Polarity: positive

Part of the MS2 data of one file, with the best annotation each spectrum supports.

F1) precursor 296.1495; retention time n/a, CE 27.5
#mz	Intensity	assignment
296.149	1000	precursor
279.083	22
264.123	76	C14H18NO4+ (loss of CH4O)
252.121	5
236.129	7
236.092	12
233.129	6
232.096	7
220.134	5
219.896	5
210.113	125	C11H16NO3+ (loss of C4H6O2)
204.102	13
182.081	19	C9H12NO3+ (loss of C6H10O2)
179.090	9
178.086	423	C10H12NO2+ (loss of C5H10O3)
164.071	48	C9H10NO2+ (loss of C6H12O3)
163.039	23	C9H7O3+ (loss of C6H15NO2)
150.091	6
146.060	138	C9H8NO+ (loss of C6H14O4)
136.076	9
135.044	8
120.081	21	C8H10N+ (loss of C7H12O5)
119.074	7
118.065	257	C8H8N+ (loss of C7H14O5)
99.081	16
97.029	7
91.055	10
87.045	316	C4H7O2+
86.061	5
85.029	12
81.071	11
73.066	6
73.029	5
69.071	8
69.034	11
57.034	8
Interpretation: Ion formula C15H22NO5+; adduct and structure open. (p = 1.00)

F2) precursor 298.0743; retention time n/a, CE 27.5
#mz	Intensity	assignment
298.074	615	precursor
280.064	38
253.073	23
252.069	733	C12H14NO3S+ (loss of CH2O2)
234.058	34
228.032	463	C9H10NO4S+ (loss of C4H6O)
224.074	60	C11H14NO2S+ (loss of C2H2O3)
210.058	37
184.042	45	C8H10NO2S+ (loss of C5H6O3)
182.027	385	C8H8NO2S+ (loss of C5H8O3)
181.032	22
164.016	18
154.032	27
153.055	17
151.039	113	C8H7O3+ (loss of C5H9NO2S)
150.055	17
140.034	35
135.044	49	C8H7O2+ (loss of C5H9NO3S)
132.011	132	C4H6NO2S+ (loss of C9H10O3)
125.043	17
124.039	1000	C6H6NO2+ (loss of C7H10O3S)
123.044	30
122.024	25
107.049	40	C7H7O+ (loss of C6H9NO4S)
106.065	42	C7H8N+ (loss of C6H8O5S)
105.001	24
102.038	53	C4H8NS+ (loss of C9H8O5)
100.022	22
97.029	70	C5H5O2+
96.045	62	C5H6NO+
95.050	101	C6H7O+
86.990	43	C3H3OS+
86.006	444	C3H4NS+
85.011	60	C4H5S+
79.055	19
58.996	87	C2H3S+
Interpretation: Likely formula C13H15NO5S ([M+H]+, ion C13H16NO5S+). Class: Carboxylic acids and derivatives. (p = 0.92).
Possible structures for C13H15NO5S [M+H]+ (probability): C=CC1C(O)OC=C2C(=O)N3C(CC21)SCC3C(=O)O (in silico): 0.15; none of these: 0.85

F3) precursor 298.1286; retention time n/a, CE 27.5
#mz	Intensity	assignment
298.129	1000	precursor
292.986	26
280.154	12
280.118	11	C14H18NO5+ (loss of H2O)
274.975	52
268.118	107	C13H18NO5+ (loss of CH2O)
267.107	12
266.102	242	C13H16NO5+ (loss of CH4O)
254.102	22	C12H16NO5+ (loss of C2H4O)
250.107	51	C13H16NO4+ (loss of CH4O2)
248.091	28
236.127	59
236.092	224	C12H14NO4+ (loss of C2H6O2)
234.077	15	C12H12NO4+ (loss of C2H8O2)
218.081	155	C12H12NO3+ (loss of C2H8O3)
204.102	260	C12H14NO2+ (loss of C2H6O4)
204.066	48	C11H10NO3+ (loss of C3H10O3)
196.097	11	C10H14NO3+ (loss of C4H6O3)
190.087	18	C11H12NO2+ (loss of C3H8O4)
186.055	11	C11H8NO2+ (loss of C3H12O4)
178.086	80	C10H12NO2+ (loss of C4H8O4)
176.070	24
172.076	80	C11H10NO+ (loss of C3H10O5)
160.076	10
158.060	27	C10H8NO+ (loss of C4H12O5)
146.060	59	C9H8NO+ (loss of C5H12O5)
144.081	36	C10H10N+ (loss of C4H10O6)
132.081	11	C9H10N+ (loss of C5H10O6)
131.073	17
130.065	42	C9H8N+ (loss of C5H12O6)
118.066	16	C8H8N+ (loss of C6H12O6)
117.058	9
116.986	24
103.055	12	C8H7+ (loss of C6H13NO6)
98.976	50
91.055	13	C7H7+
Interpretation: Likely formula C14H19NO6 ([M+H]+, ion C14H20NO6+). (p = 0.85).
Possible structures for C14H19NO6 [M+H]+ (probability): COC(=O)c1cc(C(=O)OC)cc(N(CCO)CCO)c1: 0.15; none of these: 0.85

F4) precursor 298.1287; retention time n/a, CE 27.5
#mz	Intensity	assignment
298.128	1000	precursor
292.984	22
274.975	39
266.103	15
255.106	27
254.102	784	C12H16NO5+ (loss of C2H4O)
237.095	25
236.126	29
236.092	622	C12H14NO4+ (loss of C2H6O2)
222.076	34	C11H12NO4+ (loss of C3H8O2)
218.117	12
218.081	112	C12H12NO3+ (loss of C2H8O3)
204.102	19
204.066	88	C11H10NO3+ (loss of C3H10O3)
196.097	24
190.086	14
186.055	13
178.087	38	C10H12NO2+ (loss of C4H8O4)
176.071	49	C10H10NO2+ (loss of C4H10O4)
164.071	16
158.060	29
148.076	12
146.060	28
134.060	12
132.081	11
131.073	17
131.049	11
130.065	70	C9H8N+ (loss of C5H12O6)
120.081	13
118.065	11
117.058	14
116.986	24
106.066	10
103.055	14
98.976	57
79.055	17
Interpretation: Ion formula C14H20NO6+; adduct and structure open. (p = 0.96)

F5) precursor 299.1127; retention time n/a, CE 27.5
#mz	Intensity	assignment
181.050	15
164.042	23
163.039	1000	C9H7O3+ (loss of C5H12O4)
145.029	129	C9H5O2+ (loss of C5H14O5)
135.044	176	C8H7O2+ (loss of C6H12O5)
117.034	93	C8H5O+ (loss of C6H14O6)
107.050	25
101.060	14
89.039	61	C7H5+
83.050	13
79.055	14
Interpretation: Likely formula C14H18O7 ([M+H]+, ion C14H19O7+). Class: Cinnamic acids and derivatives. (p = 0.98)
